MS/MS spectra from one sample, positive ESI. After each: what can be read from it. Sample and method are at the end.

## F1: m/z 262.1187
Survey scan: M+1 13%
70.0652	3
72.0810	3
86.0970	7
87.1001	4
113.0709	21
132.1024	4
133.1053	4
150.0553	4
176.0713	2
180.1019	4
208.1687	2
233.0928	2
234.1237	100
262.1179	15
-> Ion C13H16N3O3+, likely [M+H]+ of C13H15N3O3; structure open. Retention time: 375 s. CE 30.
Fragment ions: 86.0970 C5H12N+; 113.0709 C5H9N2O+; 150.0553 C8H8NO2+; 180.1019 C10H14NO2+ loss of C3H2N2O; 234.1237 C12H16N3O2+ loss of CO; 262.1179 precursor

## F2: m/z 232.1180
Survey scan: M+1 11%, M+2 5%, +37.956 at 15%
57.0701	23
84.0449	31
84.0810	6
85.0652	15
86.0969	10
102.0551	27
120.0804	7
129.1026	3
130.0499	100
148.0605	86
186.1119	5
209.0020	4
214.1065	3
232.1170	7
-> Ion C10H18NO5+, likely [M+H]+ of C10H17NO5; structure open. Likely class: Carboxylic acids and derivatives. Retention time: 376 s. CE 30.
Fragment ions: 57.0701 C4H9+; 84.0449 C4H6NO+; 84.0810 C5H10N+; 85.0652 C5H9O+; 86.0969 C5H12N+; 102.0551 C4H8NO2+; 120.0804 C8H10N+; 130.0499 C5H8NO3+; 148.0605 C5H10NO4+ loss of C5H8O; 186.1119 C9H16NO3+ loss of CH2O2; 232.1170 precursor
Possible structures for C10H17NO5 [M+H]+ (probability): CC(C)CC(=O)NC(CCC(=O)O)C(=O)O: 0.32; Glu-C5:0, CCCCC(=O)NC(CCC(=O)O)C(=O)O (in silico): 0.03; other: 0.65

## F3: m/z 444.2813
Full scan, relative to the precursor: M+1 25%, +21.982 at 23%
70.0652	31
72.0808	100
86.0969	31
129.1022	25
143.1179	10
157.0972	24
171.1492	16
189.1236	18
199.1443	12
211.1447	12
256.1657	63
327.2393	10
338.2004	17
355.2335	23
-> Ion C20H38N5O6+, likely [M+H]+ of C20H37N5O6; structure open. Retention time: 377 s. CE 30.
Fragment ions: 70.0652 C4H8N+; 72.0808 C4H10N+; 86.0969 C5H12N+; 129.1022 C6H13N2O+; 143.1179 C7H15N2O+; 157.0972 C7H13N2O2+; 171.1492 C9H19N2O+; 189.1236 C8H17N2O3+; 199.1443 C10H19N2O2+; 211.1447 C11H19N2O2+; 256.1657 C12H22N3O3+; 327.2393 C16H31N4O3+; 355.2335 C17H31N4O4+ loss of C3H7NO2
Possible structures for C20H37N5O6 [M+H]+ (probability): CC(NC(=O)C(NC(=O)C(NC(=O)C(NC(=O)CN)C(C)C)C(C)C)C(C)C)C(=O)O (in silico): 0.12; CC(NC(=O)C(NC(=O)C(NC(=O)CN)C(C)C)C(C)C)C(=O)NC(C(=O)O)C(C)C (in silico): 0.03; other: 0.85

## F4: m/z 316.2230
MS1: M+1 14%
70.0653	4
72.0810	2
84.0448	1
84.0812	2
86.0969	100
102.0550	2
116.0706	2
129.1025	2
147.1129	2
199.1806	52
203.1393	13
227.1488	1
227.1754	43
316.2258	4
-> Ion C15H30N3O4+, likely [M+H]+ of C15H29N3O4; structure open. Retention time: 378 s. CE 30.
Fragment ions: 86.0969 C5H12N+; 199.1806 C11H23N2O+; 203.1393 C9H19N2O3+; 227.1754 C12H23N2O2+ loss of C3H7NO2; 316.2258 precursor
Possible structures for C15H29N3O4 [M+H]+ (probability): Ile-Ile-Ala, CCC(C)C(N)C(=O)NC(C(=O)NC(C)C(=O)O)C(C)CC: 0.05; Leu-Leu-Ala, CC(C)CC(N)C(=O)NC(CC(C)C)C(=O)NC(C)C(=O)O: 0.05; Ile-Leu-Ala, CCC(C)C(N)C(=O)NC(CC(C)C)C(=O)NC(C)C(=O)O: 0.05; Leu-Ile-Ala, CCC(C)C(NC(=O)C(N)CC(C)C)C(=O)NC(C)C(=O)O: 0.05; other: 0.80

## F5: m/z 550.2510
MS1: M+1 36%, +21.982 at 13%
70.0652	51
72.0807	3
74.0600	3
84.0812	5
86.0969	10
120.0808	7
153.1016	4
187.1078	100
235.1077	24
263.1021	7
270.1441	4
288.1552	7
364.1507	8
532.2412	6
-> Ion C25H36N5O9+, likely [M+H]+ of C25H35N5O9; structure open. Retention time: 379 s. CE 30.
Fragment ions: 70.0652 C4H8N+; 84.0812 C5H10N+; 86.0969 C5H12N+; 120.0808 C8H10N+; 153.1016 C8H13N2O+; 187.1078 C8H15N2O3+; 235.1077 C12H15N2O3+; 263.1021 C13H15N2O4+; 270.1441 C12H20N3O4+; 288.1552 C12H22N3O5+; 364.1507 C17H22N3O6+; 532.2412 C25H34N5O8+ loss of H2O
Possible structures for C25H35N5O9 [M+H]+ (probability): CC(NC(=O)C1CCCN1C(=O)C(NC(=O)C(Cc1ccccc1)NC(=O)C(N)CC(=O)O)C(C)O)C(=O)O (in silico): 0.19; other: 0.81

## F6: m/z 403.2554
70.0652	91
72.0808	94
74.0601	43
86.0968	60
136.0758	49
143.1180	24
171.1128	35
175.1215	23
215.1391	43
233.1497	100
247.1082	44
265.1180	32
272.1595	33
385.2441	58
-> Ion C18H35N4O6+, likely [M+H]+ of C18H34N4O6; structure open. Retention time: 379 s. CE 30.
Fragment ions: 70.0652 C4H8N+; 72.0808 C4H10N+; 74.0601 C3H8NO+; 86.0968 C5H12N+; 136.0758 C8H10NO+; 143.1180 C7H15N2O+; 171.1128 C8H15N2O2+; 215.1391 C10H19N2O3+; 233.1497 C10H21N2O4+; 385.2441 C18H33N4O5+ loss of H2O

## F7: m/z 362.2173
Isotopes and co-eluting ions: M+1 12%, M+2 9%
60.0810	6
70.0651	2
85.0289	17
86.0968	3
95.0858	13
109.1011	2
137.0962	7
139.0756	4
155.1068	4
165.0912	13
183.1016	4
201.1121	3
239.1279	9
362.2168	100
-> Lipid CAR 10:1;O3 (C17H31NO7, [M+H]+); chains and positions are not fixed. Retention time: 380 s. CE 30.
Fragment ions: 60.0810 C3H10N+; 70.0651 C4H8N+; 85.0289 C4H5O2+; 86.0968 C5H12N+; 95.0858 C7H11+; 109.1011 C8H13+; 137.0962 C9H13O+; 139.0756 C8H11O2+; 155.1068 C9H15O2+; 165.0912 C10H13O2+; 183.1016 C10H15O3+; 201.1121 C10H17O4+; 362.2168 precursor

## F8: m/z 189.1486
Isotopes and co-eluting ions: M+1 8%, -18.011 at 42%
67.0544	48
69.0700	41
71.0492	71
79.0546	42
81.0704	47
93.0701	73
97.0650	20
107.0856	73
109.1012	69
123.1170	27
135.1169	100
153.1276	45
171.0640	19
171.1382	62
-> Ion C10H21O3+, likely [M+H]+ of C10H20O3; structure open. Retention time: 380 s. CE 30.
Fragment ions: 67.0544 C5H7+; 69.0700 C5H9+; 71.0492 C4H7O+; 79.0546 C6H7+; 81.0704 C6H9+; 93.0701 C7H9+ loss of C3H12O3; 97.0650 C6H9O+ loss of C4H12O2; 107.0856 C8H11+ loss of C2H10O3; 109.1012 C8H13+ loss of C2H8O3; 123.1170 C9H15+ loss of CH6O3; 135.1169 C10H15+ loss of 3 H2O; 153.1276 C10H17O+ loss of 2 H2O; 171.1382 C10H19O2+ loss of H2O

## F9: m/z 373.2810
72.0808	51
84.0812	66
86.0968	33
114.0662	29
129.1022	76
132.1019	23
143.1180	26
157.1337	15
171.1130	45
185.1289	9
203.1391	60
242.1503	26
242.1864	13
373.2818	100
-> Ion C18H37N4O4+, likely [M+H]+ of C18H36N4O4; structure open. Retention time: 380 s. CE 30.
Fragment ions: 72.0808 C4H10N+; 84.0812 C5H10N+; 86.0968 C5H12N+; 114.0662 C4H8N3O+; 129.1022 C6H13N2O+; 132.1019 C6H14NO2+; 143.1180 C7H15N2O+; 157.1337 C8H17N2O+; 171.1130 C8H15N2O2+; 185.1289 C9H17N2O2+; 203.1391 C9H19N2O3+; 242.1503 C11H20N3O3+; 242.1864 C12H24N3O2+; 373.2818 precursor

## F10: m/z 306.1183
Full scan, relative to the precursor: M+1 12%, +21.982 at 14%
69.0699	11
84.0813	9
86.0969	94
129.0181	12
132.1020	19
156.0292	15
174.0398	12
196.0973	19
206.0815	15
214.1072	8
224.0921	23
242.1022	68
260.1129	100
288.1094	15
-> Composition C12H20NO8+; not identified further. Retention time: 382 s. CE 30.
Fragment ions: 69.0699 C5H9+; 84.0813 C5H10N+; 86.0969 C5H12N+; 129.0181 C5H5O4+; 132.1020 C6H14NO2+; 156.0292 C6H6NO4+; 174.0398 C6H8NO5+; 196.0973 C10H14NO3+; 206.0815 C11H12NO3+; 214.1072 C10H16NO4+ loss of C2H4O4; 224.0921 C11H14NO4+ loss of CH6O4; 242.1022 C11H16NO5+ loss of CH2O2 + H2O; 260.1129 C11H18NO6+ loss of CH2O2

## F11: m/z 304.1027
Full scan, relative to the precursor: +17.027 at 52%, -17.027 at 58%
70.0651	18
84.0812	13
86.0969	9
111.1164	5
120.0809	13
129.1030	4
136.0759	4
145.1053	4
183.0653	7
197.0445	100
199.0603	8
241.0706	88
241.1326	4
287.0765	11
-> Composition C12H18NO8+; not identified further. Retention time: 383 s. CE 30.
Fragment ions: 111.1164 C8H15+; 183.0653 C9H11O4+; 197.0445 C9H9O5+; 199.0603 C9H11O5+; 241.0706 C11H13O6+ loss of CH5NO2; 287.0765 C12H15O8+ loss of NH3

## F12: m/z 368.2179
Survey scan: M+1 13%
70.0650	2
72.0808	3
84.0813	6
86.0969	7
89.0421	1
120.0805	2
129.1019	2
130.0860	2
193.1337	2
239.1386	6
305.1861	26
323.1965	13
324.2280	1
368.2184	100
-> Ion C18H30N3O5+; neutral C18H29N3O5, RDBE 6; structure open. Retention time: 384 s. CE 30.
Fragment ions: 70.0650 C4H8N+; 72.0808 C4H10N+; 84.0813 C5H10N+; 86.0969 C5H12N+; 120.0805 C8H10N+; 129.1019 C6H13N2O+; 130.0860 C6H12NO2+; 193.1337 C11H17N2O+; 239.1386 C12H19N2O3+; 305.1861 C17H25N2O3+ loss of CH5NO2; 323.1965 C17H27N2O4+ loss of CH3NO; 324.2280 C17H30N3O3+ loss of CO2; 368.2184 precursor

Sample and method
Mass spectrometer: Thermo Q Exactive Orbitrap
Sample: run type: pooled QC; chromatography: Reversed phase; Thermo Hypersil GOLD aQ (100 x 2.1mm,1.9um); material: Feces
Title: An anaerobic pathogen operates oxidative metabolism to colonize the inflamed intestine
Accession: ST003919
